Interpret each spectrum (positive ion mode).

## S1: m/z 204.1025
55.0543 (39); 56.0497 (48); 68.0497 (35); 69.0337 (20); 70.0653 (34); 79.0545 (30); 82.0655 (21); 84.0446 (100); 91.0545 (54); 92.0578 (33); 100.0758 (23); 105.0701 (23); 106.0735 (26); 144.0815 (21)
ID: The ion is C12H14NO2+. Collision energy 80.

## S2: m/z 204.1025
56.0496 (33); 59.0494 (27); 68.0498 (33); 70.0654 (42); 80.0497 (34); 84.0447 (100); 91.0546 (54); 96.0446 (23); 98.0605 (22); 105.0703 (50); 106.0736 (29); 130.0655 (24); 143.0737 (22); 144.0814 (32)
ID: The ion is C12H14NO2+. Collision energy 80.

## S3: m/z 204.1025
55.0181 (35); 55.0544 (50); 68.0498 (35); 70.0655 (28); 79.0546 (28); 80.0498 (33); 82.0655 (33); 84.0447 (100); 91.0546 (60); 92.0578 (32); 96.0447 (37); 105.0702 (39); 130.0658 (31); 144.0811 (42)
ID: The ion is C12H14NO2+. Collision energy 80.

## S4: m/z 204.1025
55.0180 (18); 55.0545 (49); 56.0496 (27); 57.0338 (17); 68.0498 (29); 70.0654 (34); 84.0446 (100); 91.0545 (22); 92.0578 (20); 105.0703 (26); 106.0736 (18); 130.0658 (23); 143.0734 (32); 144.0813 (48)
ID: The ion is C12H14NO2+. Collision energy 80.

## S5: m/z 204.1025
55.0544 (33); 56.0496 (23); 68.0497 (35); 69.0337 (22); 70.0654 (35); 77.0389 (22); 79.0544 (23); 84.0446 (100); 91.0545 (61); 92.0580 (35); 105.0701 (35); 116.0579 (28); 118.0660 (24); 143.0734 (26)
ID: The ion is C12H14NO2+. Collision energy 80.

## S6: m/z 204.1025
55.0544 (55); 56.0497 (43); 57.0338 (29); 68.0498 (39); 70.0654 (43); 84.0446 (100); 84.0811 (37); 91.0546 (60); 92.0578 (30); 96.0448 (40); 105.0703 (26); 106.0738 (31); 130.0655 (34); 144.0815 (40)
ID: The ion is C12H14NO2+. Collision energy 80.

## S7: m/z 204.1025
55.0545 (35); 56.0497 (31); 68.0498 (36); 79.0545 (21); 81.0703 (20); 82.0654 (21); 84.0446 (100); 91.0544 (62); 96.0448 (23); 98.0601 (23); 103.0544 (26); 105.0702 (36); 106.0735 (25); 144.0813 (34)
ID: The ion is C12H14NO2+. Collision energy 80.

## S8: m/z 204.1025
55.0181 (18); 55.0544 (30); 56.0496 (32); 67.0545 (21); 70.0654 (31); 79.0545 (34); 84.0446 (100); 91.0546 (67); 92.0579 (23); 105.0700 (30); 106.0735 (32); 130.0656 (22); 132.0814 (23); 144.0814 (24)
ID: The ion is C12H14NO2+. Collision energy 80.

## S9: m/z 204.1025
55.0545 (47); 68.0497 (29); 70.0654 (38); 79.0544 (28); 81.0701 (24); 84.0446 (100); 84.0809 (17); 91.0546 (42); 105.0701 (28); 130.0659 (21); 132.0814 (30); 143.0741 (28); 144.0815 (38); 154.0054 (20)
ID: The ion is C12H14NO2+. Collision energy 80.

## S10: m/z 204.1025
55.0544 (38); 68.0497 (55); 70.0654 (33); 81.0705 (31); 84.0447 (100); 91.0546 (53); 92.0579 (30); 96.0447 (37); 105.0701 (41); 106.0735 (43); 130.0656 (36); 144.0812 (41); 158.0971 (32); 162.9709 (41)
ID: The ion is C12H14NO2+. Collision energy 80.

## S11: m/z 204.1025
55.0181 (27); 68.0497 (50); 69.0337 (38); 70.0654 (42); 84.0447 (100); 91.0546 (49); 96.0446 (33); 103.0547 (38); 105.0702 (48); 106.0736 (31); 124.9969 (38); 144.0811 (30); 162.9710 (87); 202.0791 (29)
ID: The ion is C12H14NO2+. Collision energy 80.
Ranked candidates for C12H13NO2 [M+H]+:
  6-hydroxy-6-phenyl-1-azabicyclo[3.2.0]heptan-2-one, O=C1CCC2N1CC2(O)c1ccccc1 (0.06)
  3-phenyl-1,3,5,7a-tetrahydropyrrolo[1,2-c][1,3]oxazol-5-ol, OC1C=CC2COC(c3ccccc3)N12 (0.04)
  none of these (0.90)

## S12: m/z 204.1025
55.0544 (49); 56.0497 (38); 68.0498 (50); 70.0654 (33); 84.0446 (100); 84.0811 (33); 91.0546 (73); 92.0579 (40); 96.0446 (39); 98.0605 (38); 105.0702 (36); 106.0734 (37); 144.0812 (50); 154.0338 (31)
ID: The ion is C12H14NO2+. Collision energy 80.

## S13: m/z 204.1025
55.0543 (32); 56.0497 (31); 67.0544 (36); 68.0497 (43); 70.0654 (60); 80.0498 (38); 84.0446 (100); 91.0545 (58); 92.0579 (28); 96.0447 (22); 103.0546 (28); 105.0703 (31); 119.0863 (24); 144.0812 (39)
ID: The ion is C12H14NO2+. Collision energy 80.

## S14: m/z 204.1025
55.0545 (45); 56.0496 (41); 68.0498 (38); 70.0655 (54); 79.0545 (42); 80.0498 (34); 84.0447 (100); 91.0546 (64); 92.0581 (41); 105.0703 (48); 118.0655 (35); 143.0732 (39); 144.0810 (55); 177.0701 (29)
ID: The ion is C12H14NO2+. Collision energy 80.

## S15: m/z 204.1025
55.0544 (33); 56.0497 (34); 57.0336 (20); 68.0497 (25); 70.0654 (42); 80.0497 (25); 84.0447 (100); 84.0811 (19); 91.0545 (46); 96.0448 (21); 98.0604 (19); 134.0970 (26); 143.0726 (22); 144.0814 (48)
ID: The ion is C12H14NO2+. Collision energy 80.

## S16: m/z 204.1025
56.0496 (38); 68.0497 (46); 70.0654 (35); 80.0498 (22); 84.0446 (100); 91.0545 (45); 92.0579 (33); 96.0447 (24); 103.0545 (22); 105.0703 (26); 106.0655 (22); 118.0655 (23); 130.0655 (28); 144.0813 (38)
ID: The ion is C12H14NO2+. Collision energy 80.

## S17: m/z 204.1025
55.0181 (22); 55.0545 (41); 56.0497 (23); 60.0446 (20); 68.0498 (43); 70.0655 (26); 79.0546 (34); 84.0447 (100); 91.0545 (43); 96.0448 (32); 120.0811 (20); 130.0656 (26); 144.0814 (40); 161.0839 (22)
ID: The ion is C12H14NO2+. Collision energy 80.

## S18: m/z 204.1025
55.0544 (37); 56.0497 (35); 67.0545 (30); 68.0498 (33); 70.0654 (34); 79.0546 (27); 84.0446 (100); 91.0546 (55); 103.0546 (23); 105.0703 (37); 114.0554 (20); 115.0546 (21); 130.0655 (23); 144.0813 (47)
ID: The ion is C12H14NO2+. Collision energy 80.

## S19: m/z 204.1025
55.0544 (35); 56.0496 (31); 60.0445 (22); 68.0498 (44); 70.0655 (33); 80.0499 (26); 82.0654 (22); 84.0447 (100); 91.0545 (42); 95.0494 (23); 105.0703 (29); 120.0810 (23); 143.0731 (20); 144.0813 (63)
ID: The ion is C12H14NO2+. Collision energy 80.

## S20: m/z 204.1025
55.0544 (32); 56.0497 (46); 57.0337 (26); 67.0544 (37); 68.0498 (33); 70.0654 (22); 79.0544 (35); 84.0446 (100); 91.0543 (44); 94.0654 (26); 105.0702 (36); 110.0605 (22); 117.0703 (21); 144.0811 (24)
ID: The ion is C12H14NO2+. Collision energy 80.

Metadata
Acquired on: Thermo Orbitrap Exploris 480
Clinical group: ME/CFS patient
Extract: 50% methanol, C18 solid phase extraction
Material: feces
Sample: sample source: Fecal sample; condition: MECFS; chromatography: Reversed phase; CORTECS UPLC T3 (50 x 2.1mm, 1.6um)
Project: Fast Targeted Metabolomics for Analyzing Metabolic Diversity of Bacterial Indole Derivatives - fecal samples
